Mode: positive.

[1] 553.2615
MEDIUM (4-15%) at m/z 67.055 [C5H7+] 79.054 [C6H7+] 91.054 [C7H7+] 95.049 [C6H7O+] 105.070 [C8H9+] 107.085 [C8H11+] 121.101 [C9H13+] 129.070 [C10H9+] 133.101 143.086 [C11H11+] 147.117 [C11H15+] 149.097 [C10H13O+] 161.133 [C12H17+] 171.138 [C10H19O2+] 174.136 253.157 [C16H22NaO+] 494.245.
STRONG (15-50%) at m/z 81.070 [C6H9+] 85.065 [C5H9O+] 89.060 [C4H9O2+] 93.070 [C7H9+] 95.086 [C7H11+] 117.070 [C9H9+] 119.086 [C9H11+] 131.086 [C10H11+] 145.101 [C11H13+] 157.101 [C12H13+] 171.117 [C13H15+] 213.164 [C16H21+] 231.175 [C16H23O+] 313.177 [C18H26NaO3+] 373.198 [C20H30NaO5+] 433.220 [C22H34NaO7+].
VERY STRONG (50-100%) at m/z 173.133 [C13H17+] 493.241 [C24H38NaO9+ (C2H4O2 lost)] 553.260 [precursor].
Likely formula C26H42O11 ([M+Na]+, ion C26H42NaO11+). Estimated probability 0.93. tR 329 s.

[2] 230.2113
WEAK (0-4%) at m/z 58.066 89.060 213.204.
MEDIUM (4-15%) at m/z 57.070 [C4H9+] 62.060 [C2H8NO+] 71.086 [C5H11+] 72.045 [C3H6NO+] 85.101 [C6H13+] 184.206 [C12H26N+ (CH2O2 lost)] 203.220.
STRONG (15-50%) at m/z 212.201 [C13H26NO+ (H2O lost)].
VERY STRONG (50-100%) at m/z 202.217 [C12H28NO+ (CO lost)] 230.212 [precursor].
Likely formula C13H27NO2 ([M+H]+, ion C13H28NO2+). Estimated probability 0.95. tR 330 s.

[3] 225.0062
WEAK (0-4%) at m/z 83.013 101.023 127.039 144.037 146.053.
STRONG (15-50%) at m/z 73.029 [C3H5O2+] 99.008 [C4H3O3+].
VERY STRONG (50-100%) at m/z 143.034 [C6H7O4+ (H2O3S lost)] 145.050 [C6H9O4+ (SO3 lost)].
Best ion formula, uncertain: C6H9O7S+. Estimated probability 0.50. tR 330 s.

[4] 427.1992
WEAK (0-4%) at m/z 144.037 206.996.
MEDIUM (4-15%) at m/z 57.070 [C4H9+] 71.086 [C5H11+] 73.029 [C3H5O2+] 85.101 [C6H13+] 99.008 [C4H3O3+] 99.044 [C5H7O2+].
STRONG (15-50%) at m/z 89.060 [C4H9O2+] 107.070 [C4H11O3+] 225.007 [C6H9O7S+].
VERY STRONG (50-100%) at m/z 143.034 [C6H7O4+] 145.050 [C6H9O4+].
Likely formula C18H34O9S ([M+H]+, ion C18H35O9S+). Class: Fatty Acyls. Estimated probability 0.97. tR 331 s.
Possible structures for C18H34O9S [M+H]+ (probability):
0.09 CCCCCCCCCCOCCOCCOC(=O)CC(C(=O)O)S(=O)(=O)O (in silico)
0.07 CCCCCCCCCCOCCOCCOC(=O)C(CC(=O)O)S(=O)(=O)O (in silico)
0.84 something else

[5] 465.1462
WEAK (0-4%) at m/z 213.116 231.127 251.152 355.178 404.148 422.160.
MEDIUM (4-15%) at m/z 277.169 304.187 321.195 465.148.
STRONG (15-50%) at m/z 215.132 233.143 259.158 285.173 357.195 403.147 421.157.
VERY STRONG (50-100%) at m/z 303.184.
Not annotated. tR 331 s.

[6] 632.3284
MEDIUM (4-15%) at m/z 57.070 [C4H9+] 67.055 [C5H7+] 81.034 [C5H5O+] 87.044 [C4H7O2+] 107.086 [C8H11+] 141.070 [C11H9+] 147.117 [C11H15+] 185.133 [C14H17+] 195.117 [C15H15+] 213.164 [C16H21+] 237.164 [C18H21+] 315.195 [C20H27O3+].
STRONG (15-50%) at m/z 71.086 [C5H11+] 79.055 [C6H7+] 81.070 [C6H9+] 83.049 [C5H7O+] 91.054 [C7H7+] 93.070 [C7H9+] 95.049 [C6H7O+] 95.085 [C7H11+] 105.070 [C8H9+] 117.070 [C9H9+] 119.086 [C9H11+] 129.070 [C10H9+] 131.086 [C10H11+] 133.086 133.101 143.086 [C11H11+] 145.101 [C11H13+] 155.086 [C12H11+] 157.101 [C12H13+] 169.101 [C13H13+] 171.117 [C13H15+] 197.133 [C15H17+].
VERY STRONG (50-100%) at m/z 89.060 [C4H9O2+] 255.174 [C18H23O+].
Likely formula C30H46O13 ([M+NH4]+, ion C30H50NO13+). Estimated probability 0.96. tR 333 s.

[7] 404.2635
WEAK (0-4%) at m/z 57.070 69.070 83.086 91.054 125.096 163.149 190.168.
MEDIUM (4-15%) at m/z 67.055 [C5H7+] 79.054 [C6H7+] 89.060 [C4H9O2+] 93.070 [C7H9+] 105.070 [C8H9+] 111.081 [C7H11O+] 119.086 [C9H11+] 121.101 [C9H13+] 123.117 [C9H15+] 135.117 [C10H15+] 161.133 [C12H17+] 207.175 [C14H23O+] 327.214.
STRONG (15-50%) at m/z 81.070 [C6H9+] 95.086 [C7H11+] 107.086 [C8H11+] 109.101 [C8H13+] 133.101 147.117 [C11H15+] 149.133 [C11H17+] 267.195 [C16H27O3+].
VERY STRONG (50-100%) at m/z 189.164 [C14H21+].
Likely formula C20H34O7 ([M+NH4]+, ion C20H38NO7+). Estimated probability 0.99. tR 335 s.

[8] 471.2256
WEAK (0-4%) at m/z 73.065 83.086 144.037 173.133 179.001 231.087 447.347.
MEDIUM (4-15%) at m/z 73.029 [C3H5O2+] 99.008 [C4H3O3+] 99.044 [C5H7O2+] 107.070 [C4H11O3+] 133.086 206.996 [C6H7O6S+].
STRONG (15-50%) at m/z 57.070 [C4H9+] 71.086 [C5H11+] 85.101 [C6H13+] 89.060 [C4H9O2+] 151.097 [C6H15O4+].
VERY STRONG (50-100%) at m/z 143.034 [C6H7O4+] 145.050 [C6H9O4+] 225.007 [C6H9O7S+].
Ion formula C20H39O10S+; adduct and structure open. Estimated probability 0.97. tR 335 s.

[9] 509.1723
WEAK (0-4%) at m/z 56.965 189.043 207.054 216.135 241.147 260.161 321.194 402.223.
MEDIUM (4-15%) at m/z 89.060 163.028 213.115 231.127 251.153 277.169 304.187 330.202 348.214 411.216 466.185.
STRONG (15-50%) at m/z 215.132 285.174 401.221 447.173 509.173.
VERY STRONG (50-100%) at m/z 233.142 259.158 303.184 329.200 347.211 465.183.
Unassigned. tR 335 s.

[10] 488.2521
WEAK (0-4%) at m/z 73.029 73.065 83.086 99.008 144.037 173.133 179.001 226.009 229.217 231.086 247.227.
MEDIUM (4-15%) at m/z 99.044 [C5H7O2+] 107.070 [C4H11O3+] 133.086 206.996 [C6H7O6S+] 291.253 [C16H35O4+] 313.058 331.069 [C10H19O10S+] 447.347.
STRONG (15-50%) at m/z 57.070 [C4H9+] 71.086 [C5H11+] 85.101 [C6H13+] 151.097 [C6H15O4+].
VERY STRONG (50-100%) at m/z 89.060 [C4H9O2+] 143.034 [C6H7O4+] 145.050 [C6H9O4+] 225.007 [C6H9O7S+].
Likely formula C20H38O10S ([M+NH4]+, ion C20H42NO10S+). Class: Fatty Acyls. Estimated probability 0.99. tR 336 s.
Possible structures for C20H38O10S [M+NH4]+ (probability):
0.08 CCCCCCCCCCOCCOCCOCCOC(=O)CC(C(=O)O)S(=O)(=O)O (in silico)
0.06 CCCCCCCCCCOCCOCCOCCOC(=O)C(CC(=O)O)S(=O)(=O)O (in silico)
0.86 something else

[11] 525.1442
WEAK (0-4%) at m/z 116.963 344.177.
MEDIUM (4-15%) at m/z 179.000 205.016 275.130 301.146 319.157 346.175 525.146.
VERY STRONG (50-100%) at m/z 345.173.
No confident match or formula. tR 336 s.

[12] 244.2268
WEAK (0-4%) at m/z 57.070 86.060.
MEDIUM (4-15%) at m/z 62.061 [C2H8NO+] 87.044 [C4H7O2+] 184.206 [C12H26N+ (C2H4O2 lost)] 203.220 226.217 [C14H28NO+ (H2O lost)].
STRONG (15-50%) at m/z 244.227 [precursor].
VERY STRONG (50-100%) at m/z 202.217 [C12H28NO+ (C2H2O lost)].
Likely formula C14H29NO2 ([M+H]+, ion C14H30NO2+). Class: Carboxylic acids and derivatives. Estimated probability 0.99. tR 338 s.
Possible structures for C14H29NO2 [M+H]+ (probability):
0.21 CCCCCCCCCCN(CCO)C(C)=O (in silico)
0.79 something else

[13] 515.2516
WEAK (0-4%) at m/z 83.086 99.117 135.011 144.037 177.112 229.216 335.280.
MEDIUM (4-15%) at m/z 73.029 [C3H5O2+] 73.065 [C4H9O+] 99.008 [C4H3O3+] 99.044 [C5H7O2+] 107.070 [C4H11O3+] 151.097 [C6H15O4+] 179.001 [C5H7O5S+] 195.123 [C8H19O5+] 206.996 [C6H7O6S+].
STRONG (15-50%) at m/z 57.070 [C4H9+] 71.086 [C5H11+] 85.101 [C6H13+] 133.086.
VERY STRONG (50-100%) at m/z 89.060 [C4H9O2+] 143.034 [C6H7O4+] 145.050 [C6H9O4+] 225.007 [C6H9O7S+].
Ion formula C22H43O11S+; adduct and structure open. Class: Fatty Acyls. Estimated probability 0.98. tR 340 s.

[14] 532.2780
WEAK (0-4%) at m/z 99.117 117.091 135.011 141.164 144.037 146.053 185.190 226.010 251.022 277.127 339.075 357.085.
MEDIUM (4-15%) at m/z 73.029 [C3H5O2+] 73.065 [C4H9O+] 83.086 [C6H11+] 99.008 [C4H3O3+] 99.044 [C5H7O2+] 107.070 [C4H11O3+] 177.112 179.001 [C5H7O5S+] 206.996 [C6H7O6S+] 229.216 [C14H29O2+] 291.253 [C16H35O4+] 335.279 [C18H39O5+] 375.096 [C12H23O11S+] 447.346.
STRONG (15-50%) at m/z 57.070 [C4H9+] 71.086 [C5H11+] 85.101 [C6H13+] 133.086 151.097 [C6H15O4+] 195.123 [C8H19O5+].
VERY STRONG (50-100%) at m/z 89.060 [C4H9O2+] 143.034 [C6H7O4+] 145.050 [C6H9O4+] 225.007 [C6H9O7S+].
Likely formula C22H42O11S ([M+NH4]+, ion C22H46NO11S+). Class: Fatty Acyls. Estimated probability 0.95. tR 340 s.
Possible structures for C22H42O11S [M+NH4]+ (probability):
0.08 CCCCCCCCCCOCCOCCOCCOCCOC(=O)CC(C(=O)O)S(=O)(=O)O (in silico)
0.04 CCCCCCCCCCOCCOCCOCCOCCOC(=O)C(CC(=O)O)S(=O)(=O)O (in silico)
0.88 something else

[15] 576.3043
WEAK (0-4%) at m/z 73.029 87.044 99.008 107.070 144.037 251.022 273.243 295.048 357.087 419.121 447.346.
MEDIUM (4-15%) at m/z 73.065 [C4H9O+] 83.086 [C6H11+] 99.044 [C5H7O2+] 99.117 [C7H15+] 117.091 [C6H13O2+] 135.011 [C4H7O3S+] 141.164 [C10H21+] 151.097 [C6H15O4+] 177.112 179.001 [C5H7O5S+] 185.190 [C12H25O+] 195.123 [C8H19O5+] 229.216 [C14H29O2+] 239.149 [C10H23O6+] 335.279 [C18H39O5+] 379.305 [C20H43O6+].
STRONG (15-50%) at m/z 57.070 [C4H9+] 71.086 [C5H11+] 85.101 [C6H13+] 133.086 206.996 [C6H7O6S+].
VERY STRONG (50-100%) at m/z 89.060 [C4H9O2+] 143.034 [C6H7O4+] 145.050 [C6H9O4+] 225.007 [C6H9O7S+].
Likely formula C24H46O12S ([M+NH4]+, ion C24H50NO12S+). Estimated probability 0.94. tR 342 s.

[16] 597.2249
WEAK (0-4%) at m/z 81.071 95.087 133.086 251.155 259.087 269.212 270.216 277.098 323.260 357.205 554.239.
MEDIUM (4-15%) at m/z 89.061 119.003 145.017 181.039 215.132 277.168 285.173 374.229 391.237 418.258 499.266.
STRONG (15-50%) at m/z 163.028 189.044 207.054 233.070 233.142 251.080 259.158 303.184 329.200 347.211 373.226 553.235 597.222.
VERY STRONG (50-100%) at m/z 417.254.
Unassigned. tR 343 s.

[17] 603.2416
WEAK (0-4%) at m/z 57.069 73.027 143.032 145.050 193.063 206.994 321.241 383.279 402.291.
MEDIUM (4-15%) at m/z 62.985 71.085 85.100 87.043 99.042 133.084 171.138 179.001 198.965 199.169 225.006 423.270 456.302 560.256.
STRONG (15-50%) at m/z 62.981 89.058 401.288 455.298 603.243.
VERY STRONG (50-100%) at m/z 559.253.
No annotation. tR 343 s.

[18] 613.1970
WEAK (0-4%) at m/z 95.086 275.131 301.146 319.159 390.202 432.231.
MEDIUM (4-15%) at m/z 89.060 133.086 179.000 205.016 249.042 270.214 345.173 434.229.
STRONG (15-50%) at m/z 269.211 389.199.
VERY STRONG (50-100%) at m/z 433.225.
Not annotated. tR 343 s.

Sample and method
Organism or sample type: Homo sapiens
Acquired on: Q Exactive
Preparation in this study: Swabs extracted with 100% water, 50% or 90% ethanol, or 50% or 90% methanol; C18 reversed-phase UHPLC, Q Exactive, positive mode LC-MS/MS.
This injection: material: feces; method: C18 RP-UHPLC Q Exactive positive; swab type: S1; extract: 100% water
Dataset: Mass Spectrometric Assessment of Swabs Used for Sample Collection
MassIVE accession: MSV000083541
